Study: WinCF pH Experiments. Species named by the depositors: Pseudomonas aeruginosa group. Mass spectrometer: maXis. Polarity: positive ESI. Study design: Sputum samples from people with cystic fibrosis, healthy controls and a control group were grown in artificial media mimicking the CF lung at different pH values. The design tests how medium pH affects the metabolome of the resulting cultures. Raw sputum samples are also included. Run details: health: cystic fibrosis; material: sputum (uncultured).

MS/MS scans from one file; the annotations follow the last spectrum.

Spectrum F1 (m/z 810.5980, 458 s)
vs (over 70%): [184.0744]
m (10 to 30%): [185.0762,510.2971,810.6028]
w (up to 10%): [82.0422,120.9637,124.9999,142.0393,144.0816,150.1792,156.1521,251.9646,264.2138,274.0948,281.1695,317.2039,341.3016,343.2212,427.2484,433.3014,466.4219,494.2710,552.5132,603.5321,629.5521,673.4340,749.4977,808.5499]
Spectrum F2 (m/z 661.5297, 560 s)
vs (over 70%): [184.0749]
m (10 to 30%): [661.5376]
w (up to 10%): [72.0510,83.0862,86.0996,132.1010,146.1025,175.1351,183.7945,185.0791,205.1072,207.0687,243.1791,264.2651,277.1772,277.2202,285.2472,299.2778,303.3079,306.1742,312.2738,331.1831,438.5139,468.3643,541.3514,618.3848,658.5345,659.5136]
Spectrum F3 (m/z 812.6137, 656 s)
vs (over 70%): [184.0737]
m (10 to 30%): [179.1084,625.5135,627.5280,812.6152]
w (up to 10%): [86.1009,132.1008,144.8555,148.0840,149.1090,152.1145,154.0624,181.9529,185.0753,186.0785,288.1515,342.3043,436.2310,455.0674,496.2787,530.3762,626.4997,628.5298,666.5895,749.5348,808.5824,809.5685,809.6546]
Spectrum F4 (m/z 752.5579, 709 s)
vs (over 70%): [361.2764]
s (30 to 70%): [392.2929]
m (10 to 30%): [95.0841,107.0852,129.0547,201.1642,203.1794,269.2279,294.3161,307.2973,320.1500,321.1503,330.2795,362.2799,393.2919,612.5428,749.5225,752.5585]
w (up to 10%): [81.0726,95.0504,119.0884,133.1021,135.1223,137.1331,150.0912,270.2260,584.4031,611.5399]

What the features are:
F1 (810.5980): phosphatidylcholine; PC 38:4; C46H84NO8P; [M+H]+.
Peaks:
  124.9999: C2H6O4P+
  144.0816: C10H10N+
  184.0744: C12H10NO+
  427.2484: C26H35O5+
  466.4219: C29H56NO3+
  510.2971: C27H45NO6P+
  552.5132: C38H66NO+
  603.5321: C39H71O4+
  810.6028: precursor
F2 (661.5297): Fragments are those of a sphingomyelin. Mass fits SM 31:1;O2, C36H73N2O6P, as [M+H]+.
Peaks:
  83.0862: C6H11+
  132.1010: C6H14NO2+
  184.0749: C12H10NO+
F3 (812.6137): PC 38:3, C46H86NO8P, [M+H]+; phosphatidylcholine by its class-specific fragments.
Peaks:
  132.1008: C6H14NO2+
  154.0624: C4H13NO3P+
  184.0737: C5H15NO4P+
  625.5135: C34H74O7P+ loss of C12H13NO
  628.5298: C40H70NO4+ loss of C6H17O4P
  812.6152: precursor
F4 (752.5579): The ion is C43H79NO7P+. Likely class: Glycerophospholipids. Confidence 0.99.
Peaks:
  107.0852: C8H11+
  129.0547: C6H9O3+
  133.1021: C10H13+
  137.1331: C10H17+
  150.0912: C9H12NO+
  201.1642: C15H21+
  203.1794: C15H23+
  269.2279: C20H29+
  294.3161: C20H40N+
  307.2973: C21H39O+
  330.2795: C22H36NO+
  361.2764: C26H35N+•
  584.4031: C32H59NO6P+ loss of C11H20O
  611.5399: C41H71O3+ loss of C2H8NO4P
  612.5428: C41H72O3+•
  752.5585: precursor
